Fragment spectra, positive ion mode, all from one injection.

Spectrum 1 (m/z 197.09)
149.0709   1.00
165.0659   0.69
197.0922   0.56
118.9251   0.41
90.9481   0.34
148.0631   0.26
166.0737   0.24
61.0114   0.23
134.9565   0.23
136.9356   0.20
Unassigned. It comes off at 1.2 min.

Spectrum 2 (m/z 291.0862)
139.0389   1.00 C7H7O3+
123.0442   0.56 C7H7O2+
147.0439   0.24 C9H7O2+
207.0652   0.17 C11H11O4+ loss of C4H4O2
165.0545   0.13 C9H9O3+
161.0594   0.07 C10H9O2+
179.0702   0.05 C10H11O3+
119.0496   0.03 C8H7O+
124.0474   0.03
Neutral formula C15H14O6 ([M+H]+); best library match epicatechin, SMILES Oc1cc(O)c2c(c1)OC(c1ccc(O)c(O)c1)C(O)C2. Could also be 3`,4,4`,5,7-Pentahydroxyflavan (Oc1cc(O)c2c(c1)OC(c1ccc(O)c(O)c1)CC2O). It comes off at 1.3 min.

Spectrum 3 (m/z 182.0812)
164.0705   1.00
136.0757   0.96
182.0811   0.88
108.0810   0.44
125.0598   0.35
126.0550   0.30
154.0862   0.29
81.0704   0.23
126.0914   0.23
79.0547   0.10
Not annotated. It comes off at 1.5 min.

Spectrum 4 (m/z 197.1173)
107.0858   1.00 C8H11+ loss of C3H6O3
133.1012   0.38 C10H13+ loss of CH2O2 + H2O
197.1171   0.37 C11H17O3+ (precursor)
179.1065   0.25 C11H15O2+ loss of H2O
161.0960   0.17 C11H13O+ loss of 2 H2O
135.1168   0.14 C10H15+ loss of CH2O3
108.0891   0.06
93.0702   0.05 C7H9+
151.1118   0.05 C10H15O+ loss of CH2O2
109.1014   0.03 C8H13+ loss of C3H4O3
Level 3: C11H16O3 | [M+H]+ | Loliolide or isomer | CC1(C)CC(O)CC2(C)OC(=O)C=C12. Compound class: Organoheterocyclic compounds > Benzofurans. It comes off at 1.9 min.

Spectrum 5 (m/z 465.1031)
303.0497   1.00 C15H11O7+
319.0446   0.16
85.0289   0.15 C4H5O2+
304.0536   0.10
71.0496   0.06
97.0286   0.03 C5H5O2+
Putatively Hyperoside (C21H20O12, [M+H]+): O=c1c(OC2OC(CO)C(O)C(O)C2O)c(-c2ccc(O)c(O)c2)oc2cc(O)cc(O)c12 Could also be Isoquercitroside (O=c1c(OC2OC(C(O)CO)C(O)C2O)c(-c2ccc(O)c(O)c2)oc2cc(O)cc(O)c12). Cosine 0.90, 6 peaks. It comes off at 2.0 min.

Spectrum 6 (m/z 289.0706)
153.0182   1.00 C7H5O4+
215.0702   0.96 C13H11O3+ loss of C2H2O3
149.0233   0.91 C8H5O3+
107.0494   0.66 C7H7O+
243.0650   0.32 C14H11O4+ loss of CH2O2
167.0339   0.13 C8H7O4+
271.0599   0.08 C15H11O5+ loss of H2O
135.0441   0.07 C8H7O2+
216.0737   0.07
163.0389   0.06 C9H7O3+
[M+H]+, C15H12O6, O=C1c2c(O)cc(O)cc2OC(c2ccc(O)cc2)C1O, Dihydrokaempferol [level 2] Isomers are not excluded. Belongs to Phenylpropanoids and polyketides > Flavonoids. It comes off at 2.0 min.

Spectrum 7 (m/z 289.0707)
153.0183   1.00 C7H5O4+
149.0235   0.97 C8H5O3+
215.0703   0.94 C13H11O3+ loss of C2H2O3
107.0495   0.73 C7H7O+
243.0652   0.28 C14H11O4+ loss of CH2O2
216.0737   0.21
167.0340   0.15 C8H7O4+
154.0216   0.12
150.0267   0.12
108.0528   0.09
Neutral formula C15H12O6 ([M+H]+); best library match Dihydrokaempferol, SMILES O=C1c2c(O)cc(O)cc2OC(c2ccc(O)cc2)C1O. Stereochemistry is not determined. Belongs to Phenylpropanoids and polyketides / Flavonoids. It comes off at 2.0 min.

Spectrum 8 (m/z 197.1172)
179.1066   1.00 C11H15O2+ loss of H2O
135.1168   0.51 C10H15+ loss of CH2O3
107.0858   0.48 C8H11+ loss of C3H6O3
133.1012   0.44 C10H13+ loss of CH2O2 + H2O
197.1171   0.38 C11H17O3+ (precursor)
161.0960   0.34 C11H13O+ loss of 2 H2O
93.0702   0.13 C7H9+
180.1099   0.07
151.1116   0.06 C10H15O+ loss of CH2O2
121.0651   0.06 C8H9O+ loss of C3H8O2
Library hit: Loliolide; C11H16O3; [M+H]+; CC1(C)CC(O)CC2(C)OC(=O)C=C12. It comes off at 2.1 min.

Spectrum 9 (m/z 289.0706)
149.0234   1.00 C8H5O3+
215.0703   0.95 C13H11O3+ loss of C2H2O3
153.0183   0.91 C7H5O4+
107.0495   0.68 C7H7O+
243.0653   0.29 C14H11O4+ loss of CH2O2
167.0339   0.15 C8H7O4+
64.0813   0.11
150.0272   0.07
216.0739   0.06
135.0442   0.06 C8H7O2+
C15H12O6, seen as [M+H]+. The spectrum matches Dihydrokaempferol, O=C1c2c(O)cc(O)cc2OC(c2ccc(O)cc2)C1O (MSI level 2). (Phenylpropanoids and polyketides > Flavonoids). It comes off at 2.1 min.

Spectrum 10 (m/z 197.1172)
107.0858   1.00 C8H11+ loss of C3H6O3
197.1171   0.43 C11H17O3+ (precursor)
133.1012   0.43 C10H13+ loss of CH2O2 + H2O
179.1066   0.38 C11H15O2+ loss of H2O
161.0961   0.23 C11H13O+ loss of 2 H2O
135.1168   0.20 C10H15+ loss of CH2O3
174.9850   0.10
64.0074   0.09
93.0702   0.06 C7H9+
151.1118   0.05 C10H15O+ loss of CH2O2
[M+H]+ of C11H16O3. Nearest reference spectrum Loliolide, CC1(C)CC(O)CC2(C)OC(=O)C=C12; the fit is partial, so an isomer is as likely. Class: Organoheterocyclic compounds > Benzofurans. It comes off at 2.1 min.

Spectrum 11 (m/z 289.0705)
153.0182   1.00 C7H5O4+
215.0701   0.66 C13H11O3+ loss of C2H2O3
149.0233   0.61 C8H5O3+
107.0494   0.45 C7H7O+
243.0651   0.21 C14H11O4+ loss of CH2O2
167.0338   0.14 C8H7O4+
163.0390   0.08 C9H7O3+
271.0599   0.07 C15H11O5+ loss of H2O
195.0288   0.06 C9H7O5+ loss of C6H6O
135.0440   0.05 C8H7O2+
Level 2: Dihydrokaempferol | C15H12O6 | [M+H]+ | C1(c2ccc(O)cc2)Oc2cc(O)cc(O)c2C(=O)C1O. Belongs to Phenylpropanoids and polyketides > Flavonoids. It comes off at 2.2 min.

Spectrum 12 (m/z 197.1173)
179.1066   1.00 C11H15O2+ loss of H2O
135.1169   0.53 C10H15+ loss of CH2O3
107.0858   0.45 C8H11+ loss of C3H6O3
197.1172   0.40 C11H17O3+ (precursor)
133.1012   0.39 C10H13+ loss of CH2O2 + H2O
161.0960   0.32 C11H13O+ loss of 2 H2O
93.0703   0.11 C7H9+
180.1101   0.07
151.1117   0.05 C10H15O+ loss of CH2O2
121.0650   0.05 C8H9O+ loss of C3H8O2
[M+H]+, C11H16O3, CC1(C)CC(O)CC2(C)OC(=O)C=C12, Loliolide [level 2]. It comes off at 2.3 min.

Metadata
Species: Euphorbiaceae
Acquired on: Q-Exactive Plus
Preparation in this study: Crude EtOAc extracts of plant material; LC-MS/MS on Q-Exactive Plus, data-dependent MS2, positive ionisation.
Extract: ethyl acetate
Method: Q-Exactive Plus, ddMS2, positive mode
Setting: New Caledonia
Material: plant crude extract
Study: New Caledonian Euphorbiaceae part2
Repository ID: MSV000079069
